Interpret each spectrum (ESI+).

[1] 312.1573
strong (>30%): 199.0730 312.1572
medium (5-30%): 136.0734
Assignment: The ion is C17H23NNaO3+. (p = 0.97). Retention 9.1 min.
Assigned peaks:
  m/z 312.1572 C17H23NNaO3+ precursor
  m/z 199.0730 C11H12NaO2+
  m/z 136.0734 C6H11NNaO+

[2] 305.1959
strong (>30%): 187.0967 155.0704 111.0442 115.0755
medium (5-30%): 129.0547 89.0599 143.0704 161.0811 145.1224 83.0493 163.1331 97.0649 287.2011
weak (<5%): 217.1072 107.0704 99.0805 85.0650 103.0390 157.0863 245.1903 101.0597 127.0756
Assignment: Likely formula C15H28O6 ([M+H]+, ion C15H29O6+). (p = 1.00). Retention 9.4 min.
Assigned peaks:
  m/z 217.1072 C10H17O5+
  m/z 187.0967 C9H15O4+
  m/z 163.1331 C8H19O3+
  m/z 161.0811 C7H13O4+
  m/z 155.0704 C8H11O3+
  m/z 145.1224 C8H17O2+
  m/z 143.0704 C7H11O3+
  m/z 129.0547 C6H9O3+
  m/z 115.0755 C6H11O2+
  m/z 111.0442 C6H7O2+
  m/z 107.0704 C4H11O3+
  m/z 97.0649 C6H9O+
  m/z 89.0599 C4H9O2+
  m/z 83.0493 C5H7O+

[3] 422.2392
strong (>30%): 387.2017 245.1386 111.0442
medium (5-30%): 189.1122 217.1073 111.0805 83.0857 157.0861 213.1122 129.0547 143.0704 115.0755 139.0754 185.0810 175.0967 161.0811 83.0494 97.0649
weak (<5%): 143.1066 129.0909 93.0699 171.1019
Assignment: Likely formula C19H32O9 ([M+NH4]+, ion C19H36NO9+). (p = 1.00). Retention 8.8 min.
Assigned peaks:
  m/z 387.2017 C19H31O8+
  m/z 245.1386 C12H21O5+
  m/z 217.1073 C10H17O5+
  m/z 213.1122 C11H17O4+
  m/z 189.1122 C9H17O4+
  m/z 185.0810 C9H13O4+
  m/z 175.0967 C8H15O4+
  m/z 161.0811 C7H13O4+
  m/z 157.0861 C8H13O3+
  m/z 143.1066 C8H15O2+
  m/z 143.0704 C7H11O3+
  m/z 139.0754 C8H11O2+
  m/z 129.0547 C6H9O3+
  m/z 115.0755 C6H11O2+
  m/z 111.0805 C7H11O+
  m/z 111.0442 C6H7O2+
  m/z 97.0649 C6H9O+
  m/z 83.0857 C6H11+
  m/z 83.0494 C5H7O+

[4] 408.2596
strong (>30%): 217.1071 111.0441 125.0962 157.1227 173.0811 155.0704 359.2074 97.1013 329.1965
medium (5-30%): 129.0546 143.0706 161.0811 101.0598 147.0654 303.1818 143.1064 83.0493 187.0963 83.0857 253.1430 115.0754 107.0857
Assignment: Likely formula C19H34O8 ([M+NH4]+, ion C19H38NO8+). (p = 0.99). Retention 9.0 min.
Assigned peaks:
  m/z 359.2074 C18H31O7+
  m/z 329.1965 C17H29O6+
  m/z 217.1071 C10H17O5+
  m/z 187.0963 C9H15O4+
  m/z 173.0811 C8H13O4+
  m/z 161.0811 C7H13O4+
  m/z 157.1227 C9H17O2+
  m/z 155.0704 C8H11O3+
  m/z 147.0654 C6H11O4+
  m/z 143.1064 C8H15O2+
  m/z 143.0706 C7H11O3+
  m/z 129.0546 C6H9O3+
  m/z 125.0962 C8H13O+
  m/z 115.0754 C6H11O2+
  m/z 111.0441 C6H7O2+
  m/z 107.0857 C8H11+
  m/z 101.0598 C5H9O2+
  m/z 97.1013 C7H13+
  m/z 83.0857 C6H11+
  m/z 83.0493 C5H7O+

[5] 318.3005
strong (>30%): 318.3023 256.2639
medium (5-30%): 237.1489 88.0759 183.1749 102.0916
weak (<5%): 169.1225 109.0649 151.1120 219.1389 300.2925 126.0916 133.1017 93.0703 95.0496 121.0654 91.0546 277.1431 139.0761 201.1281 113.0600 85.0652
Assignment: The ion is C18H40NO3+. (p = 0.98). Retention 8.6 min.
Assigned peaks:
  m/z 318.3023 C18H40NO3+ precursor
  m/z 256.2639 C16H34NO+
  m/z 169.1225 C10H17O2+
  m/z 151.1120 C10H15O+
  m/z 133.1017 C10H13+
  m/z 113.0600 C6H9O2+
  m/z 109.0649 C7H9O+
  m/z 95.0496 C6H7O+
  m/z 93.0703 C7H9+
  m/z 91.0546 C7H7+
  m/z 85.0652 C5H9O+

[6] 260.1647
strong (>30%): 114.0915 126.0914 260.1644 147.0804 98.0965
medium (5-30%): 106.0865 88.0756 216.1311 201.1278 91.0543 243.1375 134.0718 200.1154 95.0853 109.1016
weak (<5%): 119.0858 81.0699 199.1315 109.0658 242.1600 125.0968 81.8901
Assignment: The ion is C16H22NO2+. (p = 0.99). Retention 9.5 min.
Assigned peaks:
  m/z 260.1644 C16H22NO2+ precursor
  m/z 243.1375 C16H19O2+
  m/z 201.1278 C14H17O+
  m/z 147.0804 C10H11O+
  m/z 126.0914 C7H12NO+
  m/z 119.0858 C9H11+
  m/z 114.0915 C6H12NO+
  m/z 109.1016 C8H13+
  m/z 109.0658 C7H9O+
  m/z 106.0865 C4H12NO2+
  m/z 98.0965 C6H12N+
  m/z 95.0853 C7H11+
  m/z 91.0543 C7H7+
  m/z 88.0756 C4H10NO+
  m/z 81.0699 C6H9+

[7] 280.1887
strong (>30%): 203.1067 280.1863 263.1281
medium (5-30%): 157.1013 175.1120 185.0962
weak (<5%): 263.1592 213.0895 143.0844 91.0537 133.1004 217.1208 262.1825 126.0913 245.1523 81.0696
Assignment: No confident match or formula. Retention 9.3 min.

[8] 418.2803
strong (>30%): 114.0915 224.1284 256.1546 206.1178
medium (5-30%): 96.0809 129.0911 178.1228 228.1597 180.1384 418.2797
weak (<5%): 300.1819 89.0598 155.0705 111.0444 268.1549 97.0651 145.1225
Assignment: Likely formula C21H39NO7 ([M+H]+, ion C21H40NO7+). (p = 0.97). Retention 8.9 min.
Assigned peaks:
  m/z 418.2797 C21H40NO7+ precursor
  m/z 300.1819 C15H26NO5+
  m/z 256.1546 C13H22NO4+
  m/z 228.1597 C12H22NO3+
  m/z 224.1284 C12H18NO3+
  m/z 206.1178 C12H16NO2+
  m/z 180.1384 C11H18NO+
  m/z 178.1228 C11H16NO+
  m/z 129.0911 C7H13O2+
  m/z 114.0915 C6H12NO+
  m/z 96.0809 C6H10N+

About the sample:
Source given for the study: environmental samples
MS platform: Q Exactive
Setting: coral reef
Material: reef water dissolved organic matter
Dataset: Moorea2021 Diel PearlJam Recharge
